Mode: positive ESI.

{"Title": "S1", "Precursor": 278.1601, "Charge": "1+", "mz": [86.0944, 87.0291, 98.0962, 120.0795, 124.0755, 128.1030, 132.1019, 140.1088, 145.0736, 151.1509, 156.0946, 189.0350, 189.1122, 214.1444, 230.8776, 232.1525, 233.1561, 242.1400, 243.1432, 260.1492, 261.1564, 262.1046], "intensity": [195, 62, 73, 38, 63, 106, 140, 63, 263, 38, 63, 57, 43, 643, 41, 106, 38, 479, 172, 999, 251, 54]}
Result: Likely formula C12H23NO6 ([M+H]+, ion C12H24NO6+). Estimated probability 0.95. tR 1.5 min.
Peaks:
- 98.0962 C6H12N+
- 124.0755 C7H10NO+
- 132.1019 C6H14NO2+
- 189.1122 C9H17O4+
- 214.1444 C11H20NO3+
- 260.1492 C12H22NO5+

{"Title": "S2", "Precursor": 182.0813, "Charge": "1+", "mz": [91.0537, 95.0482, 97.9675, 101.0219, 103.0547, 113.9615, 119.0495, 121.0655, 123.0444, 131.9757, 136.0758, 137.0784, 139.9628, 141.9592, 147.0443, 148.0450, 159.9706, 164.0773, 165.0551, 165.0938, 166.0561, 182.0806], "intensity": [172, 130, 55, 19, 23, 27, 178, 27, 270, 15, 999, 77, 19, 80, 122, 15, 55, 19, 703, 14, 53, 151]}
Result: The ion is C9H12NO3+. Class: Carboxylic acids and derivatives. Estimated probability 1.00. tR 0.5 min.
Peaks:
- 91.0537 C7H7+
- 95.0482 C6H7O+
- 119.0495 C8H7O+
- 123.0444 C7H7O2+
- 136.0758 C8H10NO+
- 147.0443 C9H7O2+
- 165.0551 C9H9O3+
- 182.0806 C9H12NO3+ (precursor)

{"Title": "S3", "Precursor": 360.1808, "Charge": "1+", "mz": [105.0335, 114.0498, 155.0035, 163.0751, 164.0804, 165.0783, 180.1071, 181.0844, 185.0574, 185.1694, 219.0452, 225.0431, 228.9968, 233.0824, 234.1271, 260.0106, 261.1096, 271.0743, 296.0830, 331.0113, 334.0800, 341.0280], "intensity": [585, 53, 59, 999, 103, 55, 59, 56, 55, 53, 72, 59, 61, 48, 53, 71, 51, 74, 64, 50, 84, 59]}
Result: The ion is C20H26NO5+. Estimated probability 0.99. tR 2.1 min.
Peaks:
- 105.0335 C7H5O+
- 163.0751 C10H11O2+
- 234.1271 C17H16N+

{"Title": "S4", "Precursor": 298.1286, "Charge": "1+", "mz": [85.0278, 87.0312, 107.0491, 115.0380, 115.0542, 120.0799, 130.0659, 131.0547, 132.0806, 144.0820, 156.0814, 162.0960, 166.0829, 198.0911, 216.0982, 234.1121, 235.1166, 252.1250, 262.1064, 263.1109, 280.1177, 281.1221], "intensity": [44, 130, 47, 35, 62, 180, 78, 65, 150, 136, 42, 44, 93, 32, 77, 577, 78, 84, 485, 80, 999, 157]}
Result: Likely formula C14H19NO6 ([M+H]+, ion C14H20NO6+). Class: Carboxylic acids and derivatives. Estimated probability 0.95. tR 1.8 min.
Possible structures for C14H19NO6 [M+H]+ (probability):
- O=C(O)C(Cc1ccccc1)NCC1(O)OCC(O)C1O (24%)
- O=C(O)C(Cc1ccccc1)NCC(=O)C(O)C(O)CO (19%)
- none of these (57%)
Peaks:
- 85.0278 C4H5O2+
- 107.0491 C7H7O+
- 115.0542 C9H7+
- 120.0799 C8H10N+
- 130.0659 C9H8N+
- 132.0806 C9H10N+
- 156.0814 C11H10N+
- 234.1121 C13H16NO3+
- 262.1064 C14H16NO4+
- 280.1177 C14H18NO5+

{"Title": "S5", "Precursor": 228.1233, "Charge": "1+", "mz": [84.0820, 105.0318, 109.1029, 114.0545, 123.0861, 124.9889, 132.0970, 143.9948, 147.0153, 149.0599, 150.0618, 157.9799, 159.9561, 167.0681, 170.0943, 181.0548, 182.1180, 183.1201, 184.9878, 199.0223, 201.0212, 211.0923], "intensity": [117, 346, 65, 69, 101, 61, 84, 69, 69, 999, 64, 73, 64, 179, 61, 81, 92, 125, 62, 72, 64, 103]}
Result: The ion is C11H18NO4+. Estimated probability 0.99. tR 0.7 min.
Possible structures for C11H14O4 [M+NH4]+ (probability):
- 2-(2-Hydroxyethoxy)ethyl benzoate, O=C(OCCOCCO)c1ccccc1 (21%)
- 3-(1,4-dioxaspiro[4.5]dec-7-en-7-yl)prop-2-enoic acid, O=C(O)C=CC1=CCCC2(C1)OCCO2 (3%)
- none of these (76%)
Peaks:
- 114.0545 C5H8NO2+
- 149.0599 C9H9O2+
- 182.1180 C10H16NO2+

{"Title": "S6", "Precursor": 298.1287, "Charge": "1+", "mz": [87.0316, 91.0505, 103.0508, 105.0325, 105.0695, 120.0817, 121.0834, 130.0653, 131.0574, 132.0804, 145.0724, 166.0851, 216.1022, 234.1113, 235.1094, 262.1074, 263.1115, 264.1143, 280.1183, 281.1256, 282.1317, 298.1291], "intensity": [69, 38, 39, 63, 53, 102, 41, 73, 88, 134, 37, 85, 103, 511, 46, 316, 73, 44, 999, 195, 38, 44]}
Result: Likely formula C14H19NO6 ([M+H]+, ion C14H20NO6+). Class: Carboxylic acids and derivatives. Estimated probability 0.93. tR 2.0 min.
Possible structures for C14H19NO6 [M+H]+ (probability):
- O=C(O)C(Cc1ccccc1)NCC1(O)OCC(O)C1O (24%)
- O=C(O)C(Cc1ccccc1)NCC(=O)C(O)C(O)CO (19%)
- none of these (57%)
Peaks:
- 105.0325 C7H5O+
- 105.0695 C8H9+
- 130.0653 C9H8N+
- 132.0804 C9H10N+
- 216.1022 C13H14NO2+
- 234.1113 C13H16NO3+
- 262.1074 C14H16NO4+
- 280.1183 C14H18NO5+
- 281.1256 C14H19NO5+•
- 298.1291 C14H20NO6+ (precursor)

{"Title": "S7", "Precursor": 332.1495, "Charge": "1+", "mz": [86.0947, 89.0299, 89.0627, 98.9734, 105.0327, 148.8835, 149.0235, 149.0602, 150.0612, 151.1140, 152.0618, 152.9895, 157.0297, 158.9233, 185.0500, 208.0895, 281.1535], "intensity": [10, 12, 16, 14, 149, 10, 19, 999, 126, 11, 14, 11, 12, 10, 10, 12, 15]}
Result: The ion is C18H22NO5+. Another ion of the same compound would help confirm this. Estimated probability 0.93. tR 1.9 min.
Peaks:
- 105.0327 C7H5O+
- 149.0602 C9H9O2+

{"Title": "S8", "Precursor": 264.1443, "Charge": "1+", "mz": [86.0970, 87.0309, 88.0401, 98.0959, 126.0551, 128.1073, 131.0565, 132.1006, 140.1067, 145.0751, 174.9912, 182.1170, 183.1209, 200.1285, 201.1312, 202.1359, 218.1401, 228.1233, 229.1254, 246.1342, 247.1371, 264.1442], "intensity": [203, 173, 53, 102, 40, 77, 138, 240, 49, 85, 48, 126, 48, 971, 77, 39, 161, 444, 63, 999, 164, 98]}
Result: Likely formula C11H21NO6 ([M+H]+, ion C11H22NO6+). Class: Carboxylic acids and derivatives. Estimated probability 0.96. tR 0.6 min.
Possible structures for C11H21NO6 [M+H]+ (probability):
- CC(C)CC(NCC(=O)C(O)C(O)CO)C(=O)O (19%)
- CC(C)CC(NCC1(O)OCC(O)C1O)C(=O)O (in silico) (11%)
- CCC(C)C(NCC(=O)C(O)C(O)CO)C(=O)O (4%)
- none of these (66%)
Peaks:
- 86.0970 C5H12N+
- 88.0401 C3H6NO2+
- 98.0959 C6H12N+
- 128.1073 C7H14NO+
- 140.1067 C8H14NO+
- 182.1170 C10H16NO2+
- 200.1285 C10H18NO3+
- 228.1233 C11H18NO4+
- 246.1342 C11H20NO5+
- 264.1442 C11H22NO6+ (precursor)

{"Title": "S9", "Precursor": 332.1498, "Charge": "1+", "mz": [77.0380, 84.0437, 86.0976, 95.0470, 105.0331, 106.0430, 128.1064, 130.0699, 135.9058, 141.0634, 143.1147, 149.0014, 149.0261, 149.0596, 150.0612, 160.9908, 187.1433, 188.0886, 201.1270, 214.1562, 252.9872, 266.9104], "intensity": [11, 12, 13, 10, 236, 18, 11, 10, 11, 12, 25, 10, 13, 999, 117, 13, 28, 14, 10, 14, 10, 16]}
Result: C18H18O5, seen as [M+NH4]+; assigned to Diethylene glycol dibenzoate, O=C(OCCOCCOC(=O)c1ccccc1)c1ccccc1. Class: Benzene and substituted derivatives. Estimated probability 0.96. tR 1.9 min.
Possible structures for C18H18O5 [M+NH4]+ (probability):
- Diethylene glycol dibenzoate, O=C(OCCOCCOC(=O)c1ccccc1)c1ccccc1 (96%)
- none of these (4%)
Peaks:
- 105.0331 C7H5O+ benzoyl
- 149.0596 C9H9O2+ (piece *CCOC(=O)c1ccccc1)

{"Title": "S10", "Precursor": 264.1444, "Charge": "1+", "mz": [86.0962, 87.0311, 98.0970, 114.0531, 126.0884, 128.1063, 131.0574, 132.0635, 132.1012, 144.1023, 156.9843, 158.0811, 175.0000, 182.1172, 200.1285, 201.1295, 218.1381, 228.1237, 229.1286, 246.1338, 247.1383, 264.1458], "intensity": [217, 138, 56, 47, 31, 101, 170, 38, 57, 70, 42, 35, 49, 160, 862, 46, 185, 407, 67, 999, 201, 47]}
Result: Likely formula C11H21NO6 ([M+H]+, ion C11H22NO6+). Class: Carboxylic acids and derivatives. Estimated probability 0.96. tR 0.5 min.
Possible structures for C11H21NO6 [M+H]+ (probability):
- CC(C)CC(NCC(=O)C(O)C(O)CO)C(=O)O (19%)
- CC(C)CC(NCC1(O)OCC(O)C1O)C(=O)O (in silico) (11%)
- CCC(C)C(NCC(=O)C(O)C(O)CO)C(=O)O (4%)
- none of these (66%)
Peaks:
- 86.0962 C5H12N+
- 98.0970 C6H12N+
- 128.1063 C7H14NO+
- 132.1012 C6H14NO2+
- 144.1023 C7H14NO2+
- 182.1172 C10H16NO2+
- 200.1285 C10H18NO3+
- 218.1381 C10H20NO4+
- 228.1237 C11H18NO4+
- 246.1338 C11H20NO5+
- 264.1458 C11H22NO6+ (precursor)

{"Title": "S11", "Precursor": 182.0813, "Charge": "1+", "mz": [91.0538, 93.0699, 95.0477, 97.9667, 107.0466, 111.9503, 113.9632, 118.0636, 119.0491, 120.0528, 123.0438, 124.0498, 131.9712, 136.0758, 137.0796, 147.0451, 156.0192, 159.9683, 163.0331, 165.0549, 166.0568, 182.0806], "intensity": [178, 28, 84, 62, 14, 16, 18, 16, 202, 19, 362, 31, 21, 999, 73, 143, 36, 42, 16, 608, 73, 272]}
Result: The ion is C9H12NO3+. Class: Carboxylic acids and derivatives. Estimated probability 1.00. tR 0.5 min.
Peaks:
- 91.0538 C7H7+
- 119.0491 C8H7O+
- 123.0438 C7H7O2+
- 136.0758 C8H10NO+
- 165.0549 C9H9O3+
- 182.0806 C9H12NO3+ (precursor)

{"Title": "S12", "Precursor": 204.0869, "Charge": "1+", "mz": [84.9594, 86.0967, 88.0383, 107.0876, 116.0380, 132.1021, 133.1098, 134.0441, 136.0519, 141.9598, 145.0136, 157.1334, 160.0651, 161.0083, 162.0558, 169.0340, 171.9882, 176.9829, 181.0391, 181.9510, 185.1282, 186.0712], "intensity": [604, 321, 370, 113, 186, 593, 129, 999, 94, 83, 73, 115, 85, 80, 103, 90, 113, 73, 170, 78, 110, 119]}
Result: Likely formula C8H13NO5 ([M+H]+, ion C8H14NO5+). Class: Carboxylic acids and derivatives. Estimated probability 0.92. tR 1.3 min.
Possible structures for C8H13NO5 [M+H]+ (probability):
- 2-(butanoylamino)butanedioic acid, CCCC(=O)NC(CC(=O)O)C(=O)O (49%)
- none of these (51%)
Peaks:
- 86.0967 C5H12N+
- 88.0383 C3H6NO2+
- 132.1021 C6H14NO2+
- 134.0441 C4H8NO4+
- 145.0136 C5H5O5+

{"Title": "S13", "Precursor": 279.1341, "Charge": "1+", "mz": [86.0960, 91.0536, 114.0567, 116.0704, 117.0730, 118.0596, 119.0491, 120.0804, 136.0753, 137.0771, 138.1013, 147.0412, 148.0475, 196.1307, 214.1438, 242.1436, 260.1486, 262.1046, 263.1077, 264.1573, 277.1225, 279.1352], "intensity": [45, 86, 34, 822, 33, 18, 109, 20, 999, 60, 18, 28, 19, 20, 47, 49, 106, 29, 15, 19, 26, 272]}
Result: [M+H]+, C14H18N2O4, NC(Cc1ccc(O)cc1)C(=O)N1CCCC1C(=O)O, tyrosyl-proline [level 2]. tR 2.5 min.
Peaks:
- 86.0960 C5H12N+
- 91.0536 C7H7+ benzyl/tropylium
- 116.0704 C5H10NO2+ (piece *N1CCCC1C(=O)O)
- 119.0491 C8H7O+
- 120.0804 C8H10N+ phenylalanine immonium
- 136.0753 C8H10NO+ tyrosine immonium
- 279.1352 C14H19N2O4+ (precursor)

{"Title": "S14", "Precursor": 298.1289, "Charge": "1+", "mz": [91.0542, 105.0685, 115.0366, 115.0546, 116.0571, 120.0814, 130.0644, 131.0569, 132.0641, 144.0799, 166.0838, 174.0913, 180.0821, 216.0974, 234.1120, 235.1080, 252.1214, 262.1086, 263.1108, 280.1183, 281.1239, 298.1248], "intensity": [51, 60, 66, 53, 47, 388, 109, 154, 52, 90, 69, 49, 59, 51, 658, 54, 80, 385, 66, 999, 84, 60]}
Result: Likely formula C14H19NO6 ([M+H]+, ion C14H20NO6+). Class: Carboxylic acids and derivatives. Estimated probability 0.93. tR 1.7 min.
Possible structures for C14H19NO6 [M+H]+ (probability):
- O=C(O)C(Cc1ccccc1)NCC1(O)OCC(O)C1O (24%)
- O=C(O)C(Cc1ccccc1)NCC(=O)C(O)C(O)CO (19%)
- none of these (57%)
Peaks:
- 91.0542 C7H7+
- 115.0546 C9H7+
- 120.0814 C8H10N+
- 130.0644 C9H8N+
- 144.0799 C10H10N+
- 174.0913 C11H12NO+
- 234.1120 C13H16NO3+
- 280.1183 C14H18NO5+
- 298.1248 C14H20NO6+ (precursor)

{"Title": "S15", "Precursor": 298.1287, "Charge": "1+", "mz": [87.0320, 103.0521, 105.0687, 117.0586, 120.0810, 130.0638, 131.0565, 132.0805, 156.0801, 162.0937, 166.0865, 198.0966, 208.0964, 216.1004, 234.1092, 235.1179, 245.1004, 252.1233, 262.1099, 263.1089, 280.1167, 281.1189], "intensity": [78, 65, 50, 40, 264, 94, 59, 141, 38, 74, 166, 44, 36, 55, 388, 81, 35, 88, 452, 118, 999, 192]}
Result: Likely formula C14H19NO6 ([M+H]+, ion C14H20NO6+). Estimated probability 0.94. tR 2.0 min.
Possible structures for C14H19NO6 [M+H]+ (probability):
- O=C(O)C(Cc1ccccc1)NCC1(O)OCC(O)C1O (24%)
- O=C(O)C(Cc1ccccc1)NCC(=O)C(O)C(O)CO (19%)
- none of these (57%)
Peaks:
- 120.0810 C8H10N+
- 132.0805 C9H10N+
- 166.0865 C9H12NO2+
- 198.0966 C6H16NO6+
- 252.1233 C13H18NO4+
- 280.1167 C14H18NO5+

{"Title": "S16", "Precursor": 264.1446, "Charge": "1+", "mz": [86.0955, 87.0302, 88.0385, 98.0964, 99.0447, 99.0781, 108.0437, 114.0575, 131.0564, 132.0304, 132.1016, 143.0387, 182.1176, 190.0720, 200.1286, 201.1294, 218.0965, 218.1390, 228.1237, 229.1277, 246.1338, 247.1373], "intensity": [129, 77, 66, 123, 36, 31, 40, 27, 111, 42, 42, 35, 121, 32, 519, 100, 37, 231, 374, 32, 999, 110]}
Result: Likely formula C11H21NO6 ([M+H]+, ion C11H22NO6+). Class: Carboxylic acids and derivatives. Estimated probability 0.96. tR 1.1 min.
Possible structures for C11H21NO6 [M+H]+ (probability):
- CC(C)CC(NCC(=O)C(O)C(O)CO)C(=O)O (19%)
- CC(C)CC(NCC1(O)OCC(O)C1O)C(=O)O (in silico) (11%)
- CCC(C)C(NCC(=O)C(O)C(O)CO)C(=O)O (4%)
- none of these (66%)
Peaks:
- 86.0955 C5H12N+
- 88.0385 C3H6NO2+
- 98.0964 C6H12N+
- 108.0437 C6H6NO+
- 132.1016 C6H14NO2+
- 182.1176 C10H16NO2+
- 200.1286 C10H18NO3+
- 218.1390 C10H20NO4+
- 228.1237 C11H18NO4+
- 246.1338 C11H20NO5+

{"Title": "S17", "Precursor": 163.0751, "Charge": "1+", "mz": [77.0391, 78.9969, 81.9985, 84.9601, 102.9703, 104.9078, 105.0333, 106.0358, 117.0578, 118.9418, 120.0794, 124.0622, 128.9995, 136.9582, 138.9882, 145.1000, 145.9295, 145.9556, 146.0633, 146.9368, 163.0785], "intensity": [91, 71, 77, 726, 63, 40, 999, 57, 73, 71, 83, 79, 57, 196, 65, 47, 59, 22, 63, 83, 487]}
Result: The ion is C10H11O2+. May be an in-source fragment. Estimated probability 0.99. tR 1.3 min.
Peaks:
- 77.0391 C6H5+
- 105.0333 C7H5O+

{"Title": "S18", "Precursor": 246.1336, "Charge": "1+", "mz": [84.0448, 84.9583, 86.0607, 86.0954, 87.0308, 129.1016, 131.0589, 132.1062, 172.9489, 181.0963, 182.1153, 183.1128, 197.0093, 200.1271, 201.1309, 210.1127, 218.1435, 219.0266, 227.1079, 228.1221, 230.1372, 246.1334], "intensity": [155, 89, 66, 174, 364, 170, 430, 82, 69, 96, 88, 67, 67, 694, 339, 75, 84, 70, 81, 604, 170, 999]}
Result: The ion is C11H20NO5+. Class: Carboxylic acids and derivatives. Estimated probability 0.96. tR 0.6 min.
Peaks:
- 84.0448 C4H6NO+
- 86.0607 C4H8NO+
- 86.0954 C5H12N+
- 200.1271 C10H18NO3+
- 210.1127 C11H16NO3+
- 228.1221 C11H18NO4+
- 246.1334 C11H20NO5+ (precursor)

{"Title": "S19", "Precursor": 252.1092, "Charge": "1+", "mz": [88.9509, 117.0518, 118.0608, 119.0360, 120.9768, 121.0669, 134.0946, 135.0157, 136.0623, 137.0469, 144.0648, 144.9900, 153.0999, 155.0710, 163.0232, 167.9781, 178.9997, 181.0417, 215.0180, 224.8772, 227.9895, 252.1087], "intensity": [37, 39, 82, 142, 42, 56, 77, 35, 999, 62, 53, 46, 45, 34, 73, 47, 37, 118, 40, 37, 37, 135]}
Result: Likely formula C10H13N5O3 ([M+H]+, ion C10H14N5O3+). Class: Imidazopyrimidines. Estimated probability 0.96. tR 0.7 min.
Possible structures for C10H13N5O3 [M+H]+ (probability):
- cordycepin, Nc1ncnc2c1ncn2C1OC(CO)CC1O (22%)
- 5'-deoxyadenosine, CC1OC(n2cnc3c(N)ncnc32)C(O)C1O (8%)
- Deoxyadenosine, Nc1ncnc2c1ncn2C1CC(O)C(CO)O1 (5%)
- Oxetanocin A, Nc1ncnc2c1ncn2C1OC(CO)C1CO (5%)
- none of these (60%)
Peaks:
- 118.0608 C3H8N3O2+
- 119.0360 C5H3N4+
- 136.0623 C5H6N5+
- 144.0648 C6H10NO3+
- 252.1087 C10H14N5O3+ (precursor)

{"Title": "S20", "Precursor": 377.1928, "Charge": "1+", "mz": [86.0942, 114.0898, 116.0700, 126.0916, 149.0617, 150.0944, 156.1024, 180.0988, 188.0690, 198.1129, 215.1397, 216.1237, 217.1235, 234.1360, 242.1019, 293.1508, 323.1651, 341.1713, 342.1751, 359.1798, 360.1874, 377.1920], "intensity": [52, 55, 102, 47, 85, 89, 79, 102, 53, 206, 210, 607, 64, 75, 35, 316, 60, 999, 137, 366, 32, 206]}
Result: Likely formula C16H28N2O8 ([M+H]+, ion C16H29N2O8+). Class: Carboxylic acids and derivatives. Estimated probability 0.96. tR 2.5 min.
Possible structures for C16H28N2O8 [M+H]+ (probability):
- CC(C)C(NCC(=O)C(O)C(O)C(O)CO)C(=O)N1CCCC1C(=O)O (in silico) (14%)
- none of these (86%)
Peaks:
- 116.0700 C5H10NO2+
- 126.0916 C7H12NO+
- 156.1024 C8H14NO2+
- 198.1129 C10H16NO3+
- 215.1397 C10H19N2O3+
- 216.1237 C10H18NO4+
- 341.1713 C16H25N2O6+
- 359.1798 C16H27N2O7+
- 377.1920 C16H29N2O8+ (precursor)

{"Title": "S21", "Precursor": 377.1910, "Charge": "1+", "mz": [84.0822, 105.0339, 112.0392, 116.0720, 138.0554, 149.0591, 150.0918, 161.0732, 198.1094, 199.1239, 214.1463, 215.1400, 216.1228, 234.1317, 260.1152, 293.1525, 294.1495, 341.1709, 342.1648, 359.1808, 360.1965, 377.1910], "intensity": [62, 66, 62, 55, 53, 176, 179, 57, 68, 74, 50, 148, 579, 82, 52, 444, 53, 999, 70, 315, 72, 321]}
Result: Likely formula C16H28N2O8 ([M+H]+, ion C16H29N2O8+). Class: Carboxylic acids and derivatives. Estimated probability 0.94. tR 2.5 min.
Possible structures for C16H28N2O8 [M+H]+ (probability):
- CC(C)C(NCC(=O)C(O)C(O)C(O)CO)C(=O)N1CCCC1C(=O)O (in silico) (11%)
- none of these (89%)
Peaks:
- 105.0339 C7H5O+
- 112.0392 C5H6NO2+
- 138.0554 C7H8NO2+
- 149.0591 C9H9O2+
- 150.0918 C9H12NO+
- 216.1228 C10H18NO4+
- 341.1709 C16H25N2O6+
- 359.1808 C16H27N2O7+
- 377.1910 C16H29N2O8+ (precursor)

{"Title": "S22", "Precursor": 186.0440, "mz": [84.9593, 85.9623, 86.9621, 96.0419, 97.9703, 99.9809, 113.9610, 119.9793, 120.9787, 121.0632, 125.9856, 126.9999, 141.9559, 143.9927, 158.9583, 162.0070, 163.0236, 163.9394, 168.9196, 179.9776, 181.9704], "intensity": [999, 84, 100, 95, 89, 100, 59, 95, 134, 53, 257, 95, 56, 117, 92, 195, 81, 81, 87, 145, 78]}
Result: Unknown. tR 2.4 min.

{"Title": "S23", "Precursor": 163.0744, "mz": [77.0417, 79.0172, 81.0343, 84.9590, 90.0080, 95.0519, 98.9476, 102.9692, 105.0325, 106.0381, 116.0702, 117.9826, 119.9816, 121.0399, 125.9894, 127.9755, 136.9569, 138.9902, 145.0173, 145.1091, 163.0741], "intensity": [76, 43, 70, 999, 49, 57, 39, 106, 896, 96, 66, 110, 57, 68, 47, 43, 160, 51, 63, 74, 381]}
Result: Not annotated. tR 0.7 min.

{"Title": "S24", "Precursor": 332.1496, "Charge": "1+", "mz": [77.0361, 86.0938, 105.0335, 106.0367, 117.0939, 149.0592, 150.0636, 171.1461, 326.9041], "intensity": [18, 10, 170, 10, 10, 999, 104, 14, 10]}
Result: C18H18O5, seen as [M+NH4]+; assigned to Diethylene glycol dibenzoate, O=C(OCCOCCOC(=O)c1ccccc1)c1ccccc1. Estimated probability 0.97. tR 0.7 min.
Possible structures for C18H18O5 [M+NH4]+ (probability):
- Diethylene glycol dibenzoate, O=C(OCCOCCOC(=O)c1ccccc1)c1ccccc1 (97%)
- none of these (3%)
Peaks:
- 105.0335 C7H5O+ benzoyl
- 149.0592 C9H9O2+ (piece *CCOC(=O)c1ccccc1)

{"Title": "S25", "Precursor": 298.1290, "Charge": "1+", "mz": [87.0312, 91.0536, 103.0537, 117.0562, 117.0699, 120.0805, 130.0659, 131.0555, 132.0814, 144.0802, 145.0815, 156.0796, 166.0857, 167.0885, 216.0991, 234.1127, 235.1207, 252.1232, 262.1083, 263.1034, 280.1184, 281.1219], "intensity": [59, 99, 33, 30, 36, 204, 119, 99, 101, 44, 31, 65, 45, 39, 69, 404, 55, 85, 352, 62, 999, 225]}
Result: Likely formula C14H19NO6 ([M+H]+, ion C14H20NO6+). Estimated probability 0.95. tR 1.9 min.
Possible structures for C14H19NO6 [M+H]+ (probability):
- O=C(O)C(Cc1ccccc1)NCC1(O)OCC(O)C1O (24%)
- O=C(O)C(Cc1ccccc1)NCC(=O)C(O)C(O)CO (19%)
- none of these (57%)
Peaks:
- 91.0536 C7H7+
- 120.0805 C8H10N+
- 130.0659 C9H8N+
- 132.0814 C9H10N+
- 144.0802 C10H10N+
- 156.0796 C11H10N+
- 166.0857 C9H12NO2+
- 234.1127 C13H16NO3+
- 252.1232 C13H18NO4+
- 280.1184 C14H18NO5+

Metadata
Organism: Homo sapiens
MS platform: maXis
Study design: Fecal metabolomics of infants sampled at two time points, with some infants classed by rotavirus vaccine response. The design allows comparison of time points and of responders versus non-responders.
Sample: extract: ethanol extraction; recent antibiotic use: <6 months; material: stool
Title: CMI - UVA Fecal Metabolomics 10.11.2018
Accession: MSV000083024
